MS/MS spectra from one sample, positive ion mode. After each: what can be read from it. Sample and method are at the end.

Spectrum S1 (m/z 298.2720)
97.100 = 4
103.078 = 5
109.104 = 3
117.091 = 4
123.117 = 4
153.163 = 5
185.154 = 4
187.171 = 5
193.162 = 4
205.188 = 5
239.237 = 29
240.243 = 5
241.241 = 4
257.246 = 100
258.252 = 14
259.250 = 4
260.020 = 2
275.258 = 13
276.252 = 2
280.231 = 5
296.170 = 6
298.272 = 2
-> Ion formula C18H36NO2+; adduct and structure open. Estimated probability 0.95. Elutes at 7.6 min.
Fragment ions: 153.163 = C11H21+ | 185.154 = C11H21O2+ | 239.237 = C16H31O+ | 257.246 = C16H33O2+ | 298.272 = C18H36NO2+ precursor

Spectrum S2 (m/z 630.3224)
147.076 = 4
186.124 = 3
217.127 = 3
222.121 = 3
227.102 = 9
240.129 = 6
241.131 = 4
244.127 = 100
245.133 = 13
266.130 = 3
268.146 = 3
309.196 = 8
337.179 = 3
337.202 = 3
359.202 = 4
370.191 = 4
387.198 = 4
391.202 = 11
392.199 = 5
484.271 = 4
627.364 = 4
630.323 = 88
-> Ion C30H44N7O8+, likely [M+H]+ of C30H43N7O8; structure open. Estimated probability 0.95. Elutes at 2.3 min.
Structure candidates for C30H43N7O8 [M+H]+, most likely first: 23% NCCCCC(NC(=O)C1CCC(=O)N1)C(=O)NC(Cc1ccccc1)C(=O)N1CCCC1C(=O)NC(CCC(N)=O)C(=O)O (in silico) | 77% none of these
Fragment ions: 147.076 = C5H11N2O3+ | 240.129 = C6H18N5O5+ | 309.196 = C20H25N2O+

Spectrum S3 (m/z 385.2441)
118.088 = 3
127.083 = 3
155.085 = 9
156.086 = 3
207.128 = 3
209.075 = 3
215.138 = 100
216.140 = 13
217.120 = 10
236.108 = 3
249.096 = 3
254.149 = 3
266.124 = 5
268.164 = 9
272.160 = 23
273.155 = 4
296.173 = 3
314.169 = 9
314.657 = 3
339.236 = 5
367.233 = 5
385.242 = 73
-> Ion C18H33N4O5+, likely [M+H]+ of C18H32N4O5; structure open. Class: Polypeptides. Estimated probability 0.96. Elutes at 2.4 min.
Structure candidates for C18H32N4O5 [M+H]+, most likely first: 7% CCC(C)C(N)C(=O)NCC(=O)N1CCCC1C(=O)NC(C(=O)O)C(C)C (in silico) | 7% CC(C)CC(N)C(=O)NCC(=O)N1CCCC1C(=O)NC(C(=O)O)C(C)C (in silico) | 86% none of these
Fragment ions: 155.085 = C12H11+ | 215.138 = C10H19N2O3+ | 217.120 = C9H17N2O4+ | 268.164 = C13H22N3O3+ | 272.160 = C12H22N3O4+ | 314.169 = C14H24N3O5+ | 339.236 = C17H31N4O3+ | 367.233 = C18H31N4O4+ | 385.242 = C18H33N4O5+ precursor

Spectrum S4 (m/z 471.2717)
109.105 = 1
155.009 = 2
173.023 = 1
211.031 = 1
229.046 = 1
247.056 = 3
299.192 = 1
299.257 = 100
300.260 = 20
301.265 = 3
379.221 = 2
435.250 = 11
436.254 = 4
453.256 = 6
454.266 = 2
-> Ion formula C21H44O9P+; adduct and structure open. Class: Glycerophospholipids. Estimated probability 0.92. Elutes at 5.6 min.
Fragment ions: 299.257 = C18H35O3+ | 435.250 = C21H40O7P+ | 453.256 = C21H42O8P+

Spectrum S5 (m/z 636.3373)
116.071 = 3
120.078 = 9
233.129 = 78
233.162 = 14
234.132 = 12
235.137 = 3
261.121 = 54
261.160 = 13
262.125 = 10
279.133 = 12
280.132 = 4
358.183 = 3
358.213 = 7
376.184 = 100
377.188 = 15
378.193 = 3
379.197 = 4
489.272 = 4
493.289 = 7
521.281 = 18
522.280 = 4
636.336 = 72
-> Ion C34H46N5O7+, likely [M+H]+ of C34H45N5O7; structure open. Estimated probability 0.98. Elutes at 3.2 min.
Structure candidates for C34H45N5O7 [M+H]+, most likely first: 12% CCC(C)C(NC(=O)C(N)Cc1ccccc1)C(=O)N1CCCC1C(=O)NC(Cc1ccc(O)cc1)C(=O)N1CCCC1C(=O)O (in silico) | 3% CC(C)CC(NC(=O)C(N)Cc1ccccc1)C(=O)N1CCCC1C(=O)NC(Cc1ccc(O)cc1)C(=O)N1CCCC1C(=O)O (in silico) | 85% none of these
Fragment ions: 233.129 = C13H17N2O2+ | 261.121 = C14H17N2O3+ | 261.160 = C15H21N2O2+ | 279.133 = C14H19N2O4+ | 636.336 = C34H46N5O7+ precursor

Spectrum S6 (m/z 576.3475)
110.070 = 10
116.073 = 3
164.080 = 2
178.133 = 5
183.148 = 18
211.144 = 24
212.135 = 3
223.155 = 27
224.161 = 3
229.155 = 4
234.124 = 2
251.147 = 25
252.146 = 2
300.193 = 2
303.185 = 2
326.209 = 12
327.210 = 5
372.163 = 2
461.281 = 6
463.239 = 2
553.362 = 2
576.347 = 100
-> Ion C28H46N7O6+, likely [M+H]+ of C28H45N7O6; structure open. Estimated probability 0.91. Elutes at 2.7 min.
Structure candidates for C28H45N7O6 [M+H]+, most likely first: 18% CC(C)CC(NC(=O)C1CCCN1C(=O)C(CC(C)C)NC(=O)C(N)Cc1cnc[nH]1)C(=O)N1CCCC1C(=O)O | 7% CCC(C)C(NC(=O)C(N)Cc1cnc[nH]1)C(=O)N1CCCC1C(=O)NC(CC(C)C)C(=O)N1CCCC1C(=O)O (in silico) | 5% CCC(C)C(NC(=O)C1CCCN1C(=O)C(NC(=O)C(N)Cc1cnc[nH]1)C(C)CC)C(=O)N1CCCC1C(=O)O (in silico) | 3% CC(C)CC(N)C(=O)NC(Cc1cnc[nH]1)C(=O)N1CCCC1C(=O)NC(CC(C)C)C(=O)N1CCCC1C(=O)O (in silico) | 67% none of these
Fragment ions: 110.070 = C5H8N3+ | 164.080 = C8H10N3O+ | 178.133 = C10H16N3+ | 183.148 = C10H19N2O+ | 211.144 = C11H19N2O2+ | 212.135 = C5H18N5O4+ | 234.124 = C12H16N3O2+ | 303.185 = C21H23N2+ | 461.281 = C23H37N6O4+ | 463.239 = C25H31N6O3+ | 576.347 = C28H46N7O6+ precursor

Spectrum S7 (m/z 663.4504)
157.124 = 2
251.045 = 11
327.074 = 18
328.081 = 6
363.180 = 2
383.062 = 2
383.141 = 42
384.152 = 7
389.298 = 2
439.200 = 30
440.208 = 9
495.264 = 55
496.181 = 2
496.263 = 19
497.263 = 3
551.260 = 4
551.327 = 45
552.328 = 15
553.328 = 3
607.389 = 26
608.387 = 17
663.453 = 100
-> [M+H]+ of C42H63O4P. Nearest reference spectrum Tris(2,4-di-tert-butylphenyl)phosphate, CC(C)(C)c1ccc(OP(=O)(Oc2ccc(C(C)(C)C)cc2C(C)(C)C)Oc2ccc(C(C)(C)C)cc2C(C)(C)C)c(C(C)(C)C)c1; the fit is partial, so an isomer is as likely. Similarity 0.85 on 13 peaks. Elutes at 9.2 min.
Fragment ions: 327.074 = C18H16O4P+ | 383.141 = C22H24O4P+ | 439.200 = C26H32O4P+ | 495.264 = C30H40O4P+ | 551.327 = C34H48O4P+ | 607.389 = C38H56O4P+ | 663.453 = C42H64O4P+ precursor

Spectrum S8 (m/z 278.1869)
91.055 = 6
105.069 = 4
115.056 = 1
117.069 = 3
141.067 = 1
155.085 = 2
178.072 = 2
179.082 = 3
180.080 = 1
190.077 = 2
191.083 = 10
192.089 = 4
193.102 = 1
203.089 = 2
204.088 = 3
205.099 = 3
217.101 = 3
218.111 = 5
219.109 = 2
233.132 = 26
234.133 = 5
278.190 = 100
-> Ion formula C20H24N+; adduct and structure open. Estimated probability 1.00. Elutes at 4.1 min.
Fragment ions: 91.055 = C7H7+ | 105.069 = C8H9+ | 117.069 = C9H9+ | 155.085 = C12H11+ | 191.083 = C15H11+ | 193.102 = C15H13+ | 205.099 = C16H13+ | 233.132 = C18H17+ | 278.190 = C20H24N+ precursor

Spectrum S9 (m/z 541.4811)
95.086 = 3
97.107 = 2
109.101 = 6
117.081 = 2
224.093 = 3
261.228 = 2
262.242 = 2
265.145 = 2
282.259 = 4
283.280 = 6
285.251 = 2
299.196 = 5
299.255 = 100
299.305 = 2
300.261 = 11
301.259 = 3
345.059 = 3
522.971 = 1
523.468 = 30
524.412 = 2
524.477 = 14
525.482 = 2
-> Ion C33H65O5+, likely [M+H]+ of C33H64O5; structure open. Estimated probability 0.97. Elutes at 8.8 min.
Fragment ions: 109.101 = C8H13+ | 299.255 = C18H35O3+ | 523.468 = C33H63O4+

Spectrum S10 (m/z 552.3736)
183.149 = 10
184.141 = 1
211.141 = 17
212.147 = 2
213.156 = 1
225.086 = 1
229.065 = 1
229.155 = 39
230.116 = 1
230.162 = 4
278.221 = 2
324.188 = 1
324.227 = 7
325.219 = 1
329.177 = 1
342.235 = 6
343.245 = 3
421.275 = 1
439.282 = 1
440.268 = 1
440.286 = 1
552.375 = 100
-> Ion C28H50N5O6+, likely [M+H]+ of C28H49N5O6; structure open. Estimated probability 0.94. Elutes at 3.5 min.
Structure candidates for C28H49N5O6 [M+H]+, most likely first: 33% CC(C)CC(N)C(=O)N1CCCC1C(=O)NC(CC(C)C)C(=O)N1CCCC1C(=O)NC(CC(C)C)C(=O)O | 10% CCC(C)C(N)C(=O)N1CCCC1C(=O)NC(C(=O)N1CCCC1C(=O)NC(C(=O)O)C(C)CC)C(C)CC (in silico) | 57% none of these
Fragment ions: 183.149 = C10H19N2O+ | 229.155 = C11H21N2O3+ | 278.221 = C16H28N3O+ | 324.227 = C17H30N3O3+ | 552.375 = C28H50N5O6+ precursor

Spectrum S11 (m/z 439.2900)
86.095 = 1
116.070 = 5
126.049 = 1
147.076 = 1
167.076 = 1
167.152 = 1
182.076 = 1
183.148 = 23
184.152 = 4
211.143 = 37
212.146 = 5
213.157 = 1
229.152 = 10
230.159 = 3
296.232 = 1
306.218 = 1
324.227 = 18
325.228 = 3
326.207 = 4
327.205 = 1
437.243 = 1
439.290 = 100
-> Ion C22H39N4O5+, likely [M+H]+ of C22H38N4O5; structure open. Class: Polypeptides. Estimated probability 0.96. Elutes at 3.0 min.
Structure candidates for C22H38N4O5 [M+H]+, most likely first: 7% CC(C)CC(N)C(=O)N1CCCC1C(=O)NC(CC(C)C)C(=O)N1CCCC1C(=O)O (in silico) | 4% CCC(C)C(N)C(=O)N1CCCC1C(=O)NC(CC(C)C)C(=O)N1CCCC1C(=O)O (in silico) | 3% CCC(C)C(NC(=O)C1CCCN1C(=O)C(N)CC(C)C)C(=O)N1CCCC1C(=O)O (in silico) | 86% none of these
Fragment ions: 116.070 = C5H10NO2+ | 183.148 = C10H19N2O+ | 211.143 = C11H19N2O2+ | 229.152 = C11H21N2O3+ | 324.227 = C17H30N3O3+ | 439.290 = C22H39N4O5+ precursor

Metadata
Source: Staphylococcus aureus
Mass spectrometer: maXis
Material: bacterial isolate extract
Extract: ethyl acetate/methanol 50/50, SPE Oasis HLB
Clinical group: atopic dermatitis
Title: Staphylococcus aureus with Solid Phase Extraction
